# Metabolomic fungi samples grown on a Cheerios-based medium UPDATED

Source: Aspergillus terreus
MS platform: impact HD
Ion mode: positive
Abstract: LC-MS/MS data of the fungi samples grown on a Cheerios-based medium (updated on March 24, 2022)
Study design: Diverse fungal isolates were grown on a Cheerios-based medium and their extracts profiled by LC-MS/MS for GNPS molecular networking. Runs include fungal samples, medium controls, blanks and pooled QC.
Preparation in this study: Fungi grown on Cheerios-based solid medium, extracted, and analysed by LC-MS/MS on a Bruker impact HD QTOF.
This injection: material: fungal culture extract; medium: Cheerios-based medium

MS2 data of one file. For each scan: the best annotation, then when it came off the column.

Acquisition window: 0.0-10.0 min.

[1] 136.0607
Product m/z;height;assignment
65.014;213;
67.029;297;
79.023;516;
92.024;1540;C4H2N3+ (CH4N2 lost)
93.025;295;
94.038;636;C4H4N3+ (CH2N2 lost)
109.049;621;
110.034;244;
119.034;9999;C5H3N4+ (NH3 lost)
120.036;842;
136.061;5410;precursor
[2] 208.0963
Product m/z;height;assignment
80.049;6161;C5H6N+
83.049;1130;C5H7O+
91.053;421;C7H7+
92.047;345;
93.069;1496;C7H9+
94.064;1442;C6H8N+
101.058;1009;C5H9O2+
103.053;866;C8H7+
104.050;552;C7H6N+
105.056;1307;C7H7N+•
106.064;1653;C7H8N+
107.086;371;
108.043;9999;C6H6NO+
109.045;371;
110.058;594;
115.053;356;
117.058;309;
118.064;1127;C8H8N+ (C3H6O3 lost)
119.073;518;
120.080;8832;C8H10N+ (C3H4O3 lost)
121.083;628;
122.059;2946;C7H8NO+ (C4H6O2 lost)
122.095;356;
131.049;322;
132.080;814;C9H10N+ (C2H4O3 lost)
134.095;1159;C9H12N+ (C2H2O3 lost)
144.080;1156;C10H10N+ (CH2O2 + H2O lost)
145.085;361;
146.059;683;C9H8NO+ (C2H6O2 lost)
148.073;1737;
150.091;1284;C9H12NO+ (C2H2O2 lost)
162.090;881;C10H12NO+ (CH2O2 lost)
174.068;1302;C11H10O2+•
177.055;434;C10H9O3+ (CH5N lost)
180.101;683;C10H14NO2+ (CO lost)
189.091;879;
[3] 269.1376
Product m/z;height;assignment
83.012;946;C4H3O2+
83.048;818;C5H7O+
93.069;743;C7H9+
95.086;592;C7H11+
111.043;516;C6H7O2+
111.079;4565;C7H11O+
112.083;314;
113.057;207;
121.063;904;
123.079;1311;
125.058;514;C7H9O2+
137.095;230;
139.039;520;C7H7O3+
139.074;7695;C8H11O2+
140.077;736;
141.086;226;
149.058;2055;C9H9O2+
150.061;272;
151.075;710;C9H11O2+
155.070;205;
165.089;263;
167.069;9999;C9H11O3+
168.076;1789;C9H12O3+•
169.085;5000;C9H13O3+
170.087;315;
211.094;342;
225.112;1893;C12H17O4+ (C2H4O lost)
232.065;524;
249.093;823;
[4] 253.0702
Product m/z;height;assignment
123.042;328;
133.064;207;C9H9O+
137.058;499;
151.075;218;C9H11O2+
161.060;393;C10H9O2+ (C2H4O4 lost)
165.053;3608;C9H9O3+ (C3H4O3 lost)
166.057;327;
175.039;342;C10H7O3+ (C2H6O3 lost)
179.069;831;C10H11O3+ (C2H2O3 lost)
189.053;760;C11H9O3+ (CH2O2 + H2O lost)
193.049;9999;C10H9O4+ (C2H4O2 lost)
194.052;1045;
207.065;723;C11H11O4+ (CH2O2 lost)
235.058;220;C12H11O5+ (H2O lost)
[5] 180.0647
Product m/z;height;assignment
65.039;417;C5H5+
79.054;140;
91.052;162;
93.033;1477;C6H5O+ (C3H5NO2 lost)
94.033;228;
105.040;170;
106.064;244;
111.043;842;C6H7O2+ (C3H3NO lost)
121.027;3833;C7H5O2+ (C2H5NO lost)
122.030;237;
123.078;327;
134.059;328;C8H8NO+ (CH2O2 lost)
135.045;220;
139.038;6918;C7H7O3+ (C2H3N lost)
140.041;462;
152.071;152;
153.053;286;C8H9O3+ (HCN lost)
162.054;867;C9H8NO2+ (H2O lost)
165.040;647;
180.065;9999;precursor
[6] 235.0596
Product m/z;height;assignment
79.055;202;
105.067;223;
109.064;1048;
119.045;275;
123.041;370;
133.065;410;C9H9O+
137.059;922;C8H9O2+ (C4H2O3 lost)
150.030;321;
161.055;252;
164.025;254;
165.054;5449;C9H9O3+ (C3H2O2 lost)
166.055;395;
175.040;382;
177.017;359;
189.053;388;
193.048;9999;C10H9O4+ (C2H2O lost)
194.052;630;
[7] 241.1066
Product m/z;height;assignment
79.053;1177;C6H7+
83.013;502;C4H3O2+
91.054;1139;C7H7+
93.069;545;C7H9+
105.069;896;C8H9+
107.047;842;
107.085;1402;C8H11+
108.054;723;
109.062;729;
109.100;793;C8H13+
121.027;928;C7H5O2+
121.062;659;
121.099;513;
123.078;1970;
131.085;674;C10H11+
135.044;4106;C8H7O2+
135.079;923;C9H11O+
136.053;615;
149.021;2029;
149.058;3708;C9H9O2+ (C3H8O3 lost)
149.094;1209;
151.036;767;
151.074;2363;C9H11O2+ (C3H6O3 lost)
159.078;1014;
163.038;1424;C9H7O3+ (C3H10O2 lost)
163.075;1640;C10H11O2+ (C2H6O3 lost)
167.033;771;C8H7O4+ (C4H10O lost)
177.091;723;C11H13O2+ (CH2O2 + H2O lost)
179.070;4846;C10H11O3+ (C2H6O2 lost)
179.106;680;C11H15O2+ (CH2O3 lost)
180.072;869;
203.065;545;
205.085;9999;C12H13O3+ (2 H2O lost)
206.086;718;
223.097;3928;C12H15O4+ (H2O lost)
224.096;626;
[8] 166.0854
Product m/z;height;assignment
77.038;1568;C6H5+ (C3H7NO2 lost)
79.054;590;C6H7+ (C3H5NO2 lost)
81.070;492;
84.956;545;
93.071;623;
103.054;7914;C8H7+ (CH5NO2 lost)
104.056;637;
105.044;643;
107.048;597;C7H7O+ (C2H5NO lost)
108.043;630;
120.080;9999;C8H10N+ (CH2O2 lost)
121.063;499;
121.084;525;
123.080;499;
140.069;453;
148.036;590;
[9] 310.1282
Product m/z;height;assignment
163.075;532;C10H11O2+
182.116;402;C10H16NO2+
221.080;580;C12H13O4+ (C3H7NO2 lost)
224.128;283;
231.064;6288;C13H11O4+ (C2H9NO2 lost)
232.067;821;
249.076;298;
250.106;981;C13H16NO4+ (C2H4O2 lost)
292.118;9999;C15H18NO5+ (H2O lost)
293.121;1400;
310.128;718;precursor
[10] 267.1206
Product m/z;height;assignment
77.039;368;
83.012;669;C4H3O2+
83.048;999;C5H7O+
91.054;404;C7H7+
93.069;528;C7H9+
95.084;705;C7H11+
105.068;361;
111.079;5893;C7H11O+
121.063;1241;C8H9O+
123.079;1360;C8H11O+
125.058;503;
138.091;592;
139.036;399;
139.074;7436;C8H11O2+
140.080;557;
147.078;353;
149.058;2492;C9H9O2+
149.097;363;
151.074;1235;C9H11O2+
163.074;1046;C10H11O2+
165.090;935;C10H13O2+
167.069;9999;C9H11O3+
168.077;1368;C9H12O3+•
169.085;4882;C9H13O3+ (C5H6O2 lost)
180.104;334;
189.054;811;C11H9O3+ (C3H10O2 lost)
202.086;390;
203.072;319;
206.081;1776;
225.111;1246;C12H17O4+ (C2H2O lost)
230.081;2076;
231.065;5205;
232.067;774;
248.091;7402;
249.094;1717;
267.118;370;
[11] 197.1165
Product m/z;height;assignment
99.043;290;
109.063;233;
125.095;251;
138.066;453;
152.082;1084;C9H12O2+•
153.090;9999;C9H13O2+ (C2H4O lost)
154.093;892;
179.106;1476;C11H15O2+ (H2O lost)
180.109;204;
197.117;1451;precursor
[12] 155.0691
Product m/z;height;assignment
65.038;61;
66.046;67;
67.019;79;
67.934;69;
69.035;86;
72.937;122;
77.038;500;C6H5+ (C2H6O3 lost)
78.040;83;
79.053;2088;C6H7+ (C2H4O3 lost)
80.056;177;
81.069;2798;C6H9+ (C2H2O3 lost)
82.072;226;
83.012;1496;C4H3O2+ (C4H8O lost)
83.048;148;C5H7O+ (C3H4O2 lost)
84.012;70;
85.026;79;
85.065;71;
91.052;254;
94.039;120;
95.049;410;C6H7O+ (C2H4O2 lost)
96.051;74;
99.080;310;C6H11O+ (C2O2 lost)
101.021;482;
102.026;90;
105.045;262;
109.063;2250;C7H9O+ (CH2O2 lost)
110.067;97;
111.041;89;
112.052;62;
113.057;80;
113.964;106;
125.058;114;C7H9O2+ (CH2O lost)
127.075;396;C7H11O2+ (CO lost)
137.059;58;
153.054;154;
155.069;9999;precursor
[13] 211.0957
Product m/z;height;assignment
67.053;674;C5H7+
79.054;665;C6H7+
83.011;3947;C4H3O2+
83.049;6464;C5H7O+
93.070;503;C7H9+
94.077;1398;
95.085;3608;C7H11+
96.056;536;
97.062;570;
99.044;2590;C5H7O2+
101.022;1533;C4H5O3+
105.068;667;C8H9+
107.048;1102;C7H7O+
109.064;722;C7H9O+
111.043;1976;C6H7O2+
121.067;492;
122.071;1350;C8H10O+•
123.079;5624;C8H11O+ (C3H4O3 lost)
124.086;416;
125.059;6054;C7H9O2+ (C4H6O2 lost)
126.063;560;
139.038;904;C7H7O3+ (C4H8O lost)
139.076;1216;C8H11O2+ (C3H4O2 lost)
140.081;2160;
141.090;1161;C8H13O2+ (C3H2O2 lost)
149.059;414;C9H9O2+ (C2H6O2 lost)
150.066;471;
151.075;9999;C9H11O2+ (C2H4O2 lost)
152.078;760;
153.054;1837;C8H9O3+ (C3H6O lost)
154.060;1848;
163.123;843;
167.070;4409;C9H11O3+ (C2H4O lost)
168.077;7245;C9H12O3+•
169.085;9076;C9H13O3+ (C2H2O lost)
170.087;1034;
[14] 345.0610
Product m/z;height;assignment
111.044;1428;C6H7O2+
121.027;2744;C7H5O2+
123.043;2656;C7H7O2+
133.028;2402;C8H5O2+
135.043;1589;C8H7O2+
137.024;1402;C7H5O3+
139.038;8300;C7H7O3+
149.023;7826;C8H5O3+
151.036;1986;
153.018;3396;C7H5O4+
161.026;1421;
163.038;4065;C9H7O3+
167.032;2290;
177.017;6113;C9H5O4+
179.032;1577;C9H7O4+
191.033;1589;C10H7O4+
195.029;2018;C9H7O5+
197.060;4060;C13H9O2+
207.043;1254;
219.028;1756;C11H7O5+
225.054;4196;C14H9O3+
235.036;1346;
237.051;1360;
243.066;1304;C14H11O4+
247.059;1254;C13H11O5+ (C4H2O3 lost)
253.049;8368;C15H9O4+ (C2H4O4 lost)
255.061;1279;
263.036;1658;
271.060;9999;C15H11O5+ (C2H2O3 lost)
272.060;1614;
281.045;7367;C16H9O5+ (CH2O2 + H2O lost)
282.050;1465;
299.053;2185;C16H11O6+ (CH2O2 lost)
309.038;2012;C17H9O6+ (2 H2O lost)
327.050;4289;C17H11O7+ (H2O lost)
345.060;7695;precursor
[15] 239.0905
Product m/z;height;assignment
91.054;1390;C7H7+
103.053;789;C8H7+
105.069;686;C8H9+
107.047;976;
107.085;1149;C8H11+
121.063;1156;C8H9O+
123.044;947;C7H7O2+
123.080;1145;C8H11O+
133.062;895;
135.080;1211;C9H11O+
137.058;2286;C8H9O2+
147.080;2121;C10H11O+ (C2H4O4 lost)
148.050;1365;C9H8O2+•
149.058;3215;C9H9O2+ (C3H6O3 lost)
150.065;763;
159.078;1926;
160.051;1648;C10H8O2+•
161.057;1472;
163.075;1262;C10H11O2+ (C2H4O3 lost)
165.089;767;
175.075;2807;C11H11O2+ (CH2O2 + H2O lost)
176.048;1149;
177.053;5248;C10H9O3+ (C2H6O2 lost)
177.090;818;C11H13O2+ (CH2O3 lost)
178.062;2279;C10H10O3+•
179.033;2729;C9H7O4+ (C3H8O lost)
179.068;3342;
189.053;6596;C11H9O3+ (CH6O2 lost)
190.058;778;
191.071;742;
193.084;2939;C11H13O3+ (CH2O2 lost)
195.064;987;C10H11O4+ (C2H4O lost)
203.068;1317;C12H11O3+ (2 H2O lost)
207.064;9999;C11H11O4+ (CH4O lost)
208.069;1130;
221.081;4914;C12H13O4+ (H2O lost)

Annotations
1 (136.0607): Ion formula C5H6N5+; adduct and structure open. Eluted at 16 s.
2 (208.0963): Ion formula C11H14NO3+; adduct and structure open. Estimated probability 0.98. Eluted at 196 s.
3 (269.1376): C14H21O5+; most likely C14H20O5 as [M+H]+. No structure assigned. Eluted at 178 s.
Structure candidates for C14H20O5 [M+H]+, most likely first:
  Cc1c(C(C)C(=O)C(C)C(C)O)oc(=O)c(C)c1O (in silico), p=15%
  other, p=85%
4 (253.0702): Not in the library, but it fragments like Asperochrin F (CC1OC(=O)c2c(ccc(O)c2O)C1O) offset by +42.0106 = +C2H2O. (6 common, 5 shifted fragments) That gives C12H12O6 ([M+H]+). Likely change: an acetyl group added. The formula is firmer than the structure. Eluted at 160 s.
5 (180.0647): Ion formula C9H10NO3+; adduct and structure open. Estimated probability 0.99. Eluted at 176 s.
6 (235.0596): Ion formula C12H11O5+; adduct and structure open. Eluted at 158 s.
7 (241.1066): C12H17O5+; most likely C12H16O5 as [M+H]+. No structure assigned. Estimated probability 1.00. Eluted at 182 s.
Structure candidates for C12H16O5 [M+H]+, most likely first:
  CMPF, CCCc1oc(CCC(=O)O)c(C(=O)O)c1C, p=17%
  other, p=83%
8 (166.0854): C9H11NO2, [M+H]+: Phenylalanine or an isomer (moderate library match). NC(Cc1ccccc1)C(=O)O. Eluted at 27 s.
9 (310.1282): C15H20NO6+; most likely C15H19NO6 as [M+H]+. No structure assigned. Eluted at 180 s.
10 (267.1206): C14H19O5+; most likely C14H18O5 as [M+H]+. No structure assigned. Eluted at 177 s.
Structure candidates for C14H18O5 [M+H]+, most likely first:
  CC(=O)C(C)C(=O)C(C)c1oc(=O)c(C)c(O)c1C (in silico), p=15%
  other, p=85%
11 (197.1165): Ion formula C11H17O3+; adduct and structure open. Estimated probability 1.00. Eluted at 170 s.
12 (155.0691): C8H11O3+; most likely C8H10O3 as [M+H]+. No structure assigned. Estimated probability 0.98. Eluted at 157 s.
Structure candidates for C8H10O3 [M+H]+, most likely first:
  4-hydroxy-3,5,6-trimethyl-2H-pyran-2-one, Cc1oc(=O)c(C)c(O)c1C, p=30%
  3-hydroxy-2,5,6-trimethylpyran-4-one, Cc1oc(C)c(O)c(=O)c1C, p=6%
  Marilactone, CCc1cc(O)c(C)c(=O)o1, p=4%
  other, p=60%
13 (211.0957): C11H15O4+; most likely C11H14O4 as [M+H]+. No structure assigned. Eluted at 170 s.
Structure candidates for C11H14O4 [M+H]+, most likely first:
  Tetraketide, CC(=O)C(C)c1oc(=O)c(C)c(O)c1C, p=13%
  other, p=87%
14 (345.0610): C17H13O8+; most likely C17H12O8 as [M+H]+. No structure assigned. Eluted at 173 s.
15 (239.0905): C12H15O5+; most likely C12H14O5 as [M+H]+. No structure assigned. Eluted at 177 s.
